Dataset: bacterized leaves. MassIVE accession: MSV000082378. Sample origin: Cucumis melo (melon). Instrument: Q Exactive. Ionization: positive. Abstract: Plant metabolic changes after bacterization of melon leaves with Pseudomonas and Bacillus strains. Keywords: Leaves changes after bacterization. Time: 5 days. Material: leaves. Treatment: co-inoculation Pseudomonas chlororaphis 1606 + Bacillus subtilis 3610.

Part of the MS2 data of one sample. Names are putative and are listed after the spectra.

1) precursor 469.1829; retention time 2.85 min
- mz:75.0444 ab:100 "C3H7O2+"
- mz:136.0757 ab:24 "C8H10NO+"
- mz:143.0339 ab:21 "C6H7O4+"
- mz:148.0761 ab:17 "C9H10NO+"
- mz:183.0294 ab:20 "C8H7O5+"
- mz:194.0816 ab:30 "C10H12NO3+"
- mz:195.0286 ab:17 "C9H7O5+"
- mz:220.0974 ab:86 "C12H14NO3+"
- mz:231.1129 ab:20 "C13H15N2O2+"
- mz:249.1230 ab:19 "C13H17N2O3+"
- mz:277.1187 ab:60 "C14H17N2O4+"
- mz:278.1021 ab:25 "C14H16NO5+"
- mz:355.0926 ab:35 "C18H15N2O6+"
- mz:369.1086 ab:20 "C19H17N2O6+"
- mz:374.1249 ab:19 "C19H20NO7+ (C2H9NO3 lost)"
- mz:388.1028 ab:28 "C19H18NO8+ (C2H11NO2 lost)"
- mz:420.1290 ab:51 "C20H22NO9+ (CH7NO lost)"
- mz:452.1563 ab:74 "C21H26NO10+ (NH3 lost)"
2) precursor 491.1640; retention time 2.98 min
- mz:124.1090 ab:1
- mz:139.0366 ab:1
- mz:183.0264 ab:2 "C6H8NaO5+"
- mz:190.2254 ab:1
- mz:190.8127 ab:1
- mz:197.0421 ab:2 "C7H10NaO5+"
- mz:249.0361 ab:2 "C7H9N2O8+"
- mz:281.0617 ab:2 "C8H13N2O9+"
- mz:292.0434 ab:1
- mz:297.0813 ab:2 "C10H17O10+"
- mz:324.0691 ab:39 "C12H15NNaO8+"
- mz:351.0741 ab:1
- mz:403.1479 ab:2 "C18H24N2NaO7+ (C3H4O3 lost)"
- mz:463.1662 ab:10
- mz:491.1639 ab:100 "C21H28N2NaO10+ precursor"
3) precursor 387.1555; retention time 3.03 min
- mz:93.0575 ab:3
- mz:108.0809 ab:16 "C7H10N+"
- mz:136.0759 ab:100 "C8H10NO+"
- mz:147.1170 ab:2
- mz:163.0395 ab:7 "C9H7O3+"
- mz:164.0706 ab:2
- mz:172.0396 ab:22 "C10H6NO2+"
- mz:176.0710 ab:2
- mz:204.0659 ab:45 "C11H10NO3+"
- mz:234.0771 ab:4
- mz:327.1352 ab:3
- mz:355.1290 ab:9 "C19H19N2O5+ (CH4O lost)"
- mz:387.1553 ab:9 "C20H23N2O6+ precursor"
4) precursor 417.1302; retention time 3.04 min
- mz:188.0711 ab:12 "C11H10NO2+"
- mz:255.0766 ab:6 "C14H11N2O3+"
- mz:256.0854 ab:5
- mz:267.0768 ab:8 "C15H11N2O3+"
- mz:269.0927 ab:6 "C15H13N2O3+"
- mz:281.0925 ab:5 "C16H13N2O3+"
- mz:287.1031 ab:15 "C15H15N2O4+"
- mz:297.0870 ab:19 "C16H13N2O4+"
- mz:301.1171 ab:7
- mz:315.0975 ab:100 "C16H15N2O5+"
- mz:325.0821 ab:46 "C17H13N2O5+ (C3H8O3 lost)"
- mz:326.0906 ab:10 "C17H14N2O5+•"
- mz:329.1136 ab:35 "C17H17N2O5+ (C3H4O3 lost)"
- mz:342.1692 ab:5
- mz:343.0917 ab:7 "C17H15N2O6+ (C3H6O2 lost)"
- mz:357.1089 ab:64 "C18H17N2O6+ (C2H4O2 lost)"
- mz:359.1978 ab:11
- mz:385.1032 ab:15 "C19H17N2O7+ (CH4O lost)"
5) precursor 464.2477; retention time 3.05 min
- mz:79.0545 ab:10 "C6H7+"
- mz:85.0287 ab:40 "C4H5O2+"
- mz:87.0444 ab:12 "C4H7O2+"
- mz:91.0544 ab:12 "C7H7+"
- mz:93.0701 ab:76 "C7H9+"
- mz:97.0286 ab:42 "C5H5O2+"
- mz:105.0702 ab:7 "C8H9+"
- mz:107.0857 ab:100 "C8H11+"
- mz:115.0392 ab:35 "C5H7O3+"
- mz:121.1014 ab:11 "C9H13+"
- mz:127.0393 ab:12 "C6H7O3+"
- mz:133.0497 ab:25 "C5H9O4+"
- mz:135.1170 ab:71 "C10H15+"
- mz:136.0759 ab:33
- mz:145.0498 ab:16 "C6H9O4+"
- mz:204.0656 ab:9 "C11H10NO3+"
- mz:355.1300 ab:8
- mz:387.1538 ab:7

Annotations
1 (469.1829): Ion formula C21H29N2O10+; adduct and structure open. (p = 0.95)
2 (491.1640): Ion formula C21H28N2NaO10+; adduct and structure open. This ion alone may not settle the call. (p = 0.94)
3 (387.1555): Precursor ion composition C20H23N2O6+; no structure assigned.
4 (417.1302): C20H21N2O8+; most likely C20H20N2O8 as [M+H]+. No structure assigned.
5 (464.2477): Ion formula C21H38NO10+; adduct and structure open. Likely class: Prenol lipids.
